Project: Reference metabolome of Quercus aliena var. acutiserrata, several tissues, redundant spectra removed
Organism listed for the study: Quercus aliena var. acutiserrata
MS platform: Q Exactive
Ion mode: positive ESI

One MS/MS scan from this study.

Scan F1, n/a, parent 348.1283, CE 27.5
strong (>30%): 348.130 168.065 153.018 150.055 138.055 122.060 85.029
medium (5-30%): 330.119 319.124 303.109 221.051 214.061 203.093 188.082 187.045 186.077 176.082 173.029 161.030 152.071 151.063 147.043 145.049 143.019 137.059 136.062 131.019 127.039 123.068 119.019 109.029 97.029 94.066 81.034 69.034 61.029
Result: Composition C14H22NO9+; not identified further.
Peak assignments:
  348.130 C14H22NO9+ (precursor)
  330.119 C14H20NO8+
  303.109 C13H19O8+
  187.045 C4H11O8+
  173.029 C3H9O8+
  168.065 C8H10NO3+
  153.018 C7H5O4+
  152.071 C8H10NO2+
  151.063 C8H9NO2+•
  150.055 C8H8NO2+
  145.049 C6H9O4+
  143.019 C2H7O7+
  138.055 C7H8NO2+
  137.059 C8H9O2+
  127.039 C6H7O3+
  123.068 C7H9NO+•
  122.060 C7H8NO+
  109.029 C6H5O2+
  97.029 C5H5O2+
  94.066 C6H8N+
  85.029 C4H5O2+
  81.034 C5H5O+
  69.034 C4H5O+
  61.029 C2H5O2+
